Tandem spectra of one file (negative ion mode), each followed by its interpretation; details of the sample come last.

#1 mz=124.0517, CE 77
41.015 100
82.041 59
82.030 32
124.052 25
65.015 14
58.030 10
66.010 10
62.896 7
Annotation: Ion formula C5H6N3O-; adduct and structure open. Confidence 1.00. RT 19.4 min.
Peak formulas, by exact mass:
124.052 precursor
82.041 C3H4N3- (C2H2O lost)
82.030 C4H4NO- (CH2N2 lost)
65.015 C3HN2- (C2H5NO lost)
58.030 C2H4NO- (C3H2N2 lost)

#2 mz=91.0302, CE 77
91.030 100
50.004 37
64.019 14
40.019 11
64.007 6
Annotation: Ion formula C5H3N2-; adduct and structure open. Confidence 1.00. RT 19.3 min.
Peak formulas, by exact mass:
91.030 precursor
64.019 C4H2N- (HCN lost)
64.007 C3N2-•
50.004 C3N- (C2H3N lost)

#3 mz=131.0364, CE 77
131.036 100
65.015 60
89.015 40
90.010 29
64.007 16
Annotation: Ion formula C6H3N4-; adduct and structure open. Confidence 1.00. RT 19.4 min.
Peak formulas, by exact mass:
131.036 precursor
90.010 C4N3- (C2H3N lost)
65.015 C3HN2- (C3H2N2 lost)
64.007 C3N2-•

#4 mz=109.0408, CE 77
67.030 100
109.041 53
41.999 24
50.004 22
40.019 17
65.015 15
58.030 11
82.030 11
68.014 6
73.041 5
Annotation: Likely formula C5H6N2O ([M-H]-, ion C5H5N2O-). Confidence 0.99. RT 19.4 min.
Peak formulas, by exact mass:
109.041 precursor
82.030 C4H4NO- (HCN lost)
68.014 C3H2NO- (C2H3N lost)
67.030 C3H3N2- (C2H2O lost)
65.015 C3HN2- (C2H4O lost)
50.004 C3N- (C2H5NO lost)
41.999 CNO- (C4H5N lost)
40.019 C2H2N- (C3H3NO lost)
Possible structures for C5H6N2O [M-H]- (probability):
0.30 N-[(Z)-2-cyanoethenyl]acetamide, CC(=O)NC=CC#N
0.08 N-(1-cyanoethenyl)acetamide, C=C(C#N)NC(C)=O
0.62 not listed

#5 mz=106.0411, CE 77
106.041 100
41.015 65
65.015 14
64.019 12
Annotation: Likely formula C5H5N3 ([M-H]-, ion C5H4N3-). Confidence 0.90. RT 19.4 min.
Peak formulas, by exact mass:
106.041 precursor
65.015 C3HN2- (C2H3N lost)
64.019 C4H2N- (CH2N2 lost)

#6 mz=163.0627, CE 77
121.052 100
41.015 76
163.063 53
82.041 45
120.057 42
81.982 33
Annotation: Likely formula C7H8N4O ([M-H]-, ion C7H7N4O-). Confidence 0.88. RT 19.4 min.
Peak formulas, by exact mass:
163.063 precursor
121.052 C5H5N4- (C2H2O lost)
120.057 C6H6N3- (HNCO lost)
82.041 C3H4N3- (C4H3NO lost)
Possible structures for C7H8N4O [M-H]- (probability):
0.06 4-amino-1-methyl-7H-pyrazolo[5,4-b]pyridin-6-one, Cn1ncc2c(N)cc(=O)[nH]c21
0.04 2,5-dimethyl-1H-[1,2,4]triazolo[1,5-a]pyrimidin-7-one, Cc1cc(=O)n2[nH]c(C)nc2n1
0.03 N-(4-cyano-1-methylpyrazol-5-yl)acetamide, CC(=O)Nc1c(C#N)cnn1C
0.87 not listed

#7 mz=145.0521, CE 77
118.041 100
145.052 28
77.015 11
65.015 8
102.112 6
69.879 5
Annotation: Likely formula C7H6N4 ([M-H]-, ion C7H5N4-). Confidence 0.98. RT 19.4 min.
Peak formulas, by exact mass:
145.052 precursor
118.041 C6H4N3- (HCN lost)
77.015 C4HN2- (C3H4N2 lost)
65.015 C3HN2- (C4H4N2 lost)

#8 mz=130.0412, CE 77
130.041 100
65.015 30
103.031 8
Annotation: Likely formula C7H5N3 ([M-H]-, ion C7H4N3-). Confidence 0.99. RT 19.4 min.
Peak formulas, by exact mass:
130.041 precursor
65.015 C3HN2- (C4H3N lost)

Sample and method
Sample origin: Escherichia coli
Acquired on: Thermo Orbitrap Exploris 240
Sample: material: bacterial cell pellet; strain: clinical isolate; dose: 4x MIC; time: 4 h
Data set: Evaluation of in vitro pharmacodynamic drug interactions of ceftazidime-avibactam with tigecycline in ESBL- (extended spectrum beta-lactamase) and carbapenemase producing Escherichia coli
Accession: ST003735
